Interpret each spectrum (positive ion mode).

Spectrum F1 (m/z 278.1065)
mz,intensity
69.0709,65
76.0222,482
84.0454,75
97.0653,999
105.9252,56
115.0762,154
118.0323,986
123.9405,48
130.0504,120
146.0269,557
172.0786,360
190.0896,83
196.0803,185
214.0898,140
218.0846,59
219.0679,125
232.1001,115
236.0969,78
Likely formula C11H19NO5S ([M+H]+, ion C11H20NO5S+). Likely class: Carboxylic acids and derivatives. (p = 0.99). Retention time: 21.9 min.
Ranked candidates for C11H19NO5S [M+H]+: 6-(2-acetamido-2-carboxyethyl)sulfanylhexanoic acid, CC(=O)NC(CSCCCCCC(=O)O)C(=O)O: 12%; CCCC(CC(=O)O)SCC(NC(C)=O)C(=O)O (in silico): 12%; other: 76%
Peaks: 69.0709 = C5H9+; 76.0222 = C2H6NS+; 84.0454 = C4H6NO+; 97.0653 = C6H9O+; 115.0762 = C6H11O2+; 118.0323 = C4H8NOS+; 130.0504 = C5H8NO3+; 146.0269 = C5H8NO2S+; 172.0786 = C8H14NOS+; 190.0896 = C8H16NO2S+; 196.0803 = C10H14NOS+; 214.0898 = C10H16NO2S+; 218.0846 = C9H16NO3S+; 219.0679 = C9H15O4S+; 232.1001 = C10H18NO3S+

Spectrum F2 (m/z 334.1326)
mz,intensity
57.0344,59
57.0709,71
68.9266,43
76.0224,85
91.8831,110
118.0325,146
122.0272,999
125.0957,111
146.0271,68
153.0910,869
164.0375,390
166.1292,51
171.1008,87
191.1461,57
Likely formula C14H23NO6S ([M+H]+, ion C14H24NO6S+). Likely class: Carboxylic acids and derivatives. (p = 0.97). Retention time: 26.2 min.
Peaks: 57.0344 = C3H5O+; 57.0709 = C4H9+; 76.0224 = C2H6NS+; 118.0325 = C4H8NOS+; 122.0272 = C3H8NO2S+; 125.0957 = C8H13O+; 146.0271 = C5H8NO2S+; 153.0910 = C9H13O2+; 164.0375 = C5H10NO3S+; 171.1008 = C9H15O3+

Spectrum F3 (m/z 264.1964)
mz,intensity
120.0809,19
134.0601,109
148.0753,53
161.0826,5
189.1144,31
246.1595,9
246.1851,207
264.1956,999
Likely formula C16H25NO2 ([M+H]+, ion C16H26NO2+). (p = 0.96). Retention time: 23.4 min.
Peaks: 120.0809 = C8H10N+; 134.0601 = C8H8NO+; 148.0753 = C9H10NO+; 189.1144 = C12H15NO+•; 246.1851 = C16H24NO+; 264.1956 = C16H26NO2+ (precursor)

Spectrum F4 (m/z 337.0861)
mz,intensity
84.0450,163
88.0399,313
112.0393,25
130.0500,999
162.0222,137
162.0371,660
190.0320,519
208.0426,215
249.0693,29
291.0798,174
Likely formula C15H16N2O5S ([M+H]+, ion C15H17N2O5S+). Likely class: Carboxylic acids and derivatives. (p = 0.98). Retention time: 28.7 min.
Peaks: 84.0450 = C4H6NO+; 88.0399 = C3H6NO2+; 130.0500 = C5H8NO3+; 162.0222 = C5H8NO3S+; 162.0371 = C9H8NS+; 190.0320 = C10H8NOS+; 208.0426 = C10H10NO2S+; 291.0798 = C14H15N2O3S+

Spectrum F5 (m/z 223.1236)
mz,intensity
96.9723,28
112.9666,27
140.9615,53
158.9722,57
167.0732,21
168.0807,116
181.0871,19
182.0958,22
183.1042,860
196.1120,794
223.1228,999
Likely formula C15H14N2 ([M+H]+, ion C15H15N2+). (p = 0.99). Retention time: 25.9 min.
Peaks: 168.0807 = C12H10N+; 183.1042 = C13H13N+•; 196.1120 = C14H14N+; 223.1228 = C15H15N2+ (precursor)

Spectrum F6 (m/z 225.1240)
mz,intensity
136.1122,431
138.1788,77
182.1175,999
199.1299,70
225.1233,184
Likely formula C11H16N2O3 ([M+H]+, ion C11H17N2O3+). (p = 0.98). Retention time: 22.8 min.
Ranked candidates for C11H16N2O3 [M+H]+: Butalbital, C=CCC1(CC(C)C)C(=O)NC(=O)NC1=O: 36%; O=C1NC(C(=O)O)=CC(C2CCCCC2)N1: 5%; other: 59%
Peaks: 136.1122 = C9H14N+; 182.1175 = C10H16NO2+; 225.1233 = C11H17N2O3+ (precursor)

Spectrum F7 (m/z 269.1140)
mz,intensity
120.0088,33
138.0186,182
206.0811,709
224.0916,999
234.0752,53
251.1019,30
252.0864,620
Likely formula C12H16N2O5 ([M+H]+, ion C12H17N2O5+). (p = 0.95). Retention time: 29.4 min.
Peaks: 138.0186 = C6H4NO3+; 206.0811 = C11H12NO3+; 224.0916 = C11H14NO4+; 252.0864 = C12H14NO5+

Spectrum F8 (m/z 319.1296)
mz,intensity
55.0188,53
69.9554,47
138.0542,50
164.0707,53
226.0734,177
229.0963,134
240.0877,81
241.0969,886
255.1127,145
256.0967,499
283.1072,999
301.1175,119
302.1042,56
Likely formula C16H18N2O5 ([M+H]+, ion C16H19N2O5+). (p = 0.98). Retention time: 25.9 min.
Ranked candidates for C16H18N2O5 [M+H]+: C=CC1=C(C)C(=O)NC1(O)C=C1NC(=O)C(CCC(=O)O)=C1C: 19%; C=CC1=C(C)C(=O)NC1=CC1(O)NC(=O)C(CCC(=O)O)=C1C: 8%; C=CC1=C(C)C(O)(C=C2NC(=O)C(CCC(=O)O)=C2C)NC1=O: 6%; other: 67%
Peaks: 55.0188 = C3H3O+; 138.0542 = C7H8NO2+; 164.0707 = C9H10NO2+; 226.0734 = C13H10N2O2+•; 240.0877 = C11H14NO5+; 241.0969 = C14H13N2O2+; 255.1127 = C15H15N2O2+; 256.0967 = C15H14NO3+; 283.1072 = C16H15N2O3+

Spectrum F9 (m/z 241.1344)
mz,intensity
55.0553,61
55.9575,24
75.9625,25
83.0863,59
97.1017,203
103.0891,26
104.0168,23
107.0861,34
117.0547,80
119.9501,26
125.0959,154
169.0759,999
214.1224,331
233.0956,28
Ion formula C15H17N2O+; adduct and structure open. (p = 1.00). Retention time: 24.5 min.
Peaks: 55.0553 = C4H7+; 83.0863 = C6H11+; 97.1017 = C7H13+; 125.0959 = C8H13O+; 169.0759 = C11H9N2+; 214.1224 = C14H16NO+

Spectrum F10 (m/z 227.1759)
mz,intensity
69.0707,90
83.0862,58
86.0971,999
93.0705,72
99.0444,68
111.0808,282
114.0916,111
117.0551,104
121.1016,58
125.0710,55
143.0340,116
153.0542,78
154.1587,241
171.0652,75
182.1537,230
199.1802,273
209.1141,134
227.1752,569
Likely formula C12H22N2O2 ([M+H]+, ion C12H23N2O2+). Likely class: Carboxylic acids and derivatives. (p = 0.99). Retention time: 28.9 min.
Ranked candidates for C12H22N2O2 [M+H]+: Cyclo(L-leucyl-leucyl), CC(C)CC1NC(=O)C(CC(C)C)NC1=O: 16%; Cyclo-(Leu-Ile), CCC(C)C1N=C(O)C(CC(C)C)N=C1O: 7%; cyclo(L-isoleucyl-isoleucyl), CCC(C)C1NC(=O)C(C(C)CC)NC1=O: 3%; other: 74%
Peaks: 69.0707 = C5H9+; 83.0862 = C6H11+; 86.0971 = C5H12N+; 93.0705 = C7H9+; 99.0444 = C5H7O2+; 111.0808 = C7H11O+; 114.0916 = C6H12NO+; 121.1016 = C9H13+; 125.0710 = C6H9N2O+; 154.1587 = C10H20N+; 182.1537 = C11H20NO+; 199.1802 = C11H23N2O+; 227.1752 = C12H23N2O2+ (precursor)

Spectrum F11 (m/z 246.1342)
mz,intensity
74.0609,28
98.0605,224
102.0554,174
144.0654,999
Likely formula C11H19NO5 ([M+H]+, ion C11H20NO5+). Likely class: Carboxylic acids and derivatives. (p = 0.99). Retention time: 22.2 min.
Peaks: 98.0605 = C5H8NO+; 102.0554 = C4H8NO2+; 144.0654 = C6H10NO3+

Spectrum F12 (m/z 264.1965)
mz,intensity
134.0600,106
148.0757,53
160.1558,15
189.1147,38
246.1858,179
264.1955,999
Likely formula C16H25NO2 ([M+H]+, ion C16H26NO2+). (p = 0.96). Retention time: 24.2 min.
Peaks: 134.0600 = C8H8NO+; 148.0757 = C9H10NO+; 189.1147 = C12H15NO+•; 246.1858 = C16H24NO+; 264.1955 = C16H26NO2+ (precursor)

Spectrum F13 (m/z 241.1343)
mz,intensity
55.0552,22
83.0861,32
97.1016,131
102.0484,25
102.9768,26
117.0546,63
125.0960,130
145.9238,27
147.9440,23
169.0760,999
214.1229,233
Ion formula C15H17N2O+; adduct and structure open. (p = 1.00). Retention time: 25.4 min.
Peaks: 97.1016 = C7H13+; 125.0960 = C8H13O+; 169.0760 = C11H9N2+; 214.1229 = C14H16NO+

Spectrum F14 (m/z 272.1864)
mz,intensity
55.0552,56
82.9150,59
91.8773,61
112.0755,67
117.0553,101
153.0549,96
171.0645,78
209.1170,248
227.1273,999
Ion formula C14H26NO4+; adduct and structure open. (p = 0.95). Retention time: 28.2 min.
Peaks: 55.0552 = C4H7+; 112.0755 = C6H10NO+; 117.0553 = C5H9O3+; 171.0645 = C8H11O4+; 209.1170 = C12H17O3+; 227.1273 = C12H19O4+

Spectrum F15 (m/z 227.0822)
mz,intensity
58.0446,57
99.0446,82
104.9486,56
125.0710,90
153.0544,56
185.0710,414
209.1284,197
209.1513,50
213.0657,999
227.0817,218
Likely formula C13H10N2O2 ([M+H]+, ion C13H11N2O2+). (p = 0.95). Retention time: 24.6 min.
Ranked candidates for C13H10N2O2 [M+H]+: methyl 9H-pyrido[3,4-b]indole-3-carboxylate, COC(=O)c1cc2c(cn1)[nH]c1ccccc12: 42%; COC(=O)c1nccc2c1[nH]c1ccccc12: 12%; other: 46%
Peaks: 99.0446 = C5H7O2+; 185.0710 = C11H9N2O+; 213.0657 = C12H9N2O2+; 227.0817 = C13H11N2O2+ (precursor)

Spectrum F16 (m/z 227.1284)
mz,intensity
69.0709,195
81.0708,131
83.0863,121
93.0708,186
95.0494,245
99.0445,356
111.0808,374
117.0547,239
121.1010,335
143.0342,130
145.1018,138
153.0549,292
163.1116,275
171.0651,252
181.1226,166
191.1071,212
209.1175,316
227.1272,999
Likely formula C12H18O4 ([M+H]+, ion C12H19O4+). (p = 0.95). Retention time: 27.4 min.
Peaks: 69.0709 = C5H9+; 81.0708 = C6H9+; 83.0863 = C6H11+; 93.0708 = C7H9+; 95.0494 = C6H7O+; 99.0445 = C5H7O2+; 111.0808 = C7H11O+; 117.0547 = C5H9O3+; 121.1010 = C9H13+; 143.0342 = C6H7O4+; 145.1018 = C11H13+; 153.0549 = C8H9O3+; 163.1116 = C11H15O+; 171.0651 = C8H11O4+; 181.1226 = C11H17O2+; 191.1071 = C12H15O2+; 209.1175 = C12H17O3+; 227.1272 = C12H19O4+ (precursor)

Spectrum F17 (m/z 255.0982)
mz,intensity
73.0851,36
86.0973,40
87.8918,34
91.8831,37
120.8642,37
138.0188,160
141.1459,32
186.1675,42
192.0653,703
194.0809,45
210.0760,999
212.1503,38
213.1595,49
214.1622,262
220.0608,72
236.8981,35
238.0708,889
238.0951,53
Ion formula C11H15N2O5+; adduct and structure open. (p = 1.00). Retention time: 22.4 min.
Peaks: 138.0188 = C6H4NO3+; 192.0653 = C10H10NO3+; 194.0809 = C10H12NO3+; 210.0760 = C10H12NO4+; 220.0608 = C11H10NO4+; 238.0708 = C11H12NO5+

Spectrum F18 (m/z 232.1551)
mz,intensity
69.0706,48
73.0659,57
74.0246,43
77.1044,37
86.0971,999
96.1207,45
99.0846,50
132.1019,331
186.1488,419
Ion formula C11H22NO4+; adduct and structure open. Likely class: Carboxylic acids and derivatives. (p = 1.00). Retention time: 24.4 min.
Peaks: 69.0706 = C5H9+; 74.0246 = C2H4NO2+; 86.0971 = C5H12N+; 132.1019 = C6H14NO2+; 186.1488 = C10H20NO2+

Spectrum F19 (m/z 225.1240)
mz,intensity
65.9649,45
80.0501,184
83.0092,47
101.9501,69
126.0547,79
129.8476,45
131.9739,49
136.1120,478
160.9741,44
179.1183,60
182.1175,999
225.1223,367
Likely formula C11H16N2O3 ([M+H]+, ion C11H17N2O3+). Likely class: Carboxylic acids and derivatives. (p = 0.97). Retention time: 23.5 min.
Peaks: 80.0501 = C5H6N+; 126.0547 = C6H8NO2+; 136.1120 = C9H14N+; 179.1183 = C10H15N2O+; 182.1175 = C10H16NO2+; 225.1223 = C11H17N2O3+ (precursor)

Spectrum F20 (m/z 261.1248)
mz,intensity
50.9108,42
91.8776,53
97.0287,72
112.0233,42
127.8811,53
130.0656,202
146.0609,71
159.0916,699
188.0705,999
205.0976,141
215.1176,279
Likely formula C14H16N2O3 ([M+H]+, ion C14H17N2O3+). Likely class: Carboxylic acids and derivatives. (p = 0.98). Retention time: 24.7 min.
Ranked candidates for C14H16N2O3 [M+H]+: 3-(1H-indol-3-yl)-2-(propanoylamino)propanoic acid, CCC(=O)NC(Cc1c[nH]c2ccccc12)C(=O)O (in silico): 12%; other: 88%
Peaks: 97.0287 = C5H5O2+; 130.0656 = C9H8N+; 146.0609 = C9H8NO+; 159.0916 = C10H11N2+; 188.0705 = C11H10NO2+; 205.0976 = C11H13N2O2+; 215.1176 = C13H15N2O+

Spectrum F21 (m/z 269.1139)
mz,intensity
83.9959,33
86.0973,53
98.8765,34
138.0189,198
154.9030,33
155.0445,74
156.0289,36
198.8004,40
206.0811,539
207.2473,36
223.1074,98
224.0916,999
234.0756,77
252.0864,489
Likely formula C12H16N2O5 ([M+H]+, ion C12H17N2O5+). (p = 0.94). Retention time: 28.1 min.
Peaks: 86.0973 = C5H12N+; 138.0189 = C6H4NO3+; 155.0445 = C6H7N2O3+; 206.0811 = C11H12NO3+; 223.1074 = C11H15N2O3+; 224.0916 = C11H14NO4+; 234.0756 = C12H12NO4+; 252.0864 = C12H14NO5+

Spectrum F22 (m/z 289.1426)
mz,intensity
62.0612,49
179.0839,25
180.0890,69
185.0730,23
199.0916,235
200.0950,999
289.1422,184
Unknown. Retention time: 22.2 min.

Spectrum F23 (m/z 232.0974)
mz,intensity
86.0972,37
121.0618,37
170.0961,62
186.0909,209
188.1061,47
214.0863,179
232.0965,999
Ion formula C13H14NO3+; adduct and structure open. (p = 0.99). Retention time: 28.1 min.
Peaks: 170.0961 = C12H12N+; 186.0909 = C12H12NO+; 214.0863 = C13H12NO2+; 232.0965 = C13H14NO3+ (precursor)

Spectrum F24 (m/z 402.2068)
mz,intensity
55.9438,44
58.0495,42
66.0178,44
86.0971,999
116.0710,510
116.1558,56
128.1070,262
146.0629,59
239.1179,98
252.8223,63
Likely formula C18H31N3O5S ([M+H]+, ion C18H32N3O5S+). Likely class: Carboxylic acids and derivatives. (p = 0.94). Retention time: 28.0 min.
Ranked candidates for C18H31N3O5S [M+H]+: CCC(C)C(NC(=O)C(CCSC)NC(C)=O)C(=O)N1CCCC1C(=O)O (in silico): 20%; CSCCC(NC(C)=O)C(=O)NC(CC(C)C)C(=O)N1CCCC1C(=O)O (in silico): 3%; other: 77%
Peaks: 86.0971 = C5H12N+; 116.0710 = C5H10NO2+; 128.1070 = C7H14NO+; 146.0629 = C6H12NOS+; 239.1179 = C15H15N2O+

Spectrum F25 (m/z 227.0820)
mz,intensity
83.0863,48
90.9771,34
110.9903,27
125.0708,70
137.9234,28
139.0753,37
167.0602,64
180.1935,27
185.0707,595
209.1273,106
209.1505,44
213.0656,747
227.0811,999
Ion formula C13H11N2O2+; adduct and structure open. (p = 1.00). Retention time: 22.3 min.
Peaks: 167.0602 = C11H7N2+; 185.0707 = C11H9N2O+; 213.0656 = C12H9N2O2+; 227.0811 = C13H11N2O2+ (precursor)

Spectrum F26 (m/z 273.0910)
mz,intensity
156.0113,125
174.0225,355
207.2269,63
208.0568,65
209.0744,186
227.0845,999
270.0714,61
Likely formula C11H16N2O4S ([M+H]+, ion C11H17N2O4S+). Likely class: Carboxylic acids and derivatives. (p = 0.98). Retention time: 22.3 min.
Ranked candidates for C11H16N2O4S [M+H]+: CC(O)c1nc(C(=O)NC(C(=O)O)C(C)C)cs1 (in silico): 15%; COCc1nc(C(=O)NC(C(=O)O)C(C)C)cs1: 4%; other: 81%
Peaks: 156.0113 = C6H6NO2S+; 174.0225 = C6H8NO3S+; 209.0744 = C10H13N2OS+; 227.0845 = C10H15N2O2S+

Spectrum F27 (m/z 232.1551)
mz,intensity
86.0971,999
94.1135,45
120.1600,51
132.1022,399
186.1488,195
Ion formula C11H22NO4+; adduct and structure open. Likely class: Carboxylic acids and derivatives. (p = 1.00). Retention time: 25.3 min.
Peaks: 86.0971 = C5H12N+; 132.1022 = C6H14NO2+; 186.1488 = C10H20NO2+

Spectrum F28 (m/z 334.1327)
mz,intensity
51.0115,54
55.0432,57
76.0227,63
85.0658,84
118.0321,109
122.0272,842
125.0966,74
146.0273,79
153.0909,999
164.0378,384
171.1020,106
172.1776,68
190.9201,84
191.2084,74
Likely formula C14H23NO6S ([M+H]+, ion C14H24NO6S+). Likely class: Carboxylic acids and derivatives. (p = 0.96). Retention time: 26.7 min.
Peaks: 85.0658 = C5H9O+; 118.0321 = C4H8NOS+; 122.0272 = C3H8NO2S+; 125.0966 = C8H13O+; 146.0273 = C5H8NO2S+; 153.0909 = C9H13O2+; 164.0378 = C5H10NO3S+; 171.1020 = C9H15O3+

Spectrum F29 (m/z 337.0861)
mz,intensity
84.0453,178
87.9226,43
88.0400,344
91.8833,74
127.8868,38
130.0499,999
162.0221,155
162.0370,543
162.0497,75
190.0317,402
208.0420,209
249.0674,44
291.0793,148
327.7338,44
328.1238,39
Likely formula C15H16N2O5S ([M+H]+, ion C15H17N2O5S+). Likely class: Carboxylic acids and derivatives. (p = 0.97). Retention time: 27.9 min.
Peaks: 84.0453 = C4H6NO+; 88.0400 = C3H6NO2+; 130.0499 = C5H8NO3+; 162.0221 = C5H8NO3S+; 162.0370 = C9H8NS+; 190.0317 = C10H8NOS+; 208.0420 = C10H10NO2S+; 291.0793 = C14H15N2O3S+

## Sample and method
Organism: Streptomyces coelicolor
Mass spectrometer: Diones UltiMate 3000
Preparation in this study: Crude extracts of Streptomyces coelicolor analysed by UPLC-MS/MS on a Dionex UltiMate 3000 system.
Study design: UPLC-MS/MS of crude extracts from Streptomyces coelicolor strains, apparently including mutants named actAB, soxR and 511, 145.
Study: Streptomyces data August 2019
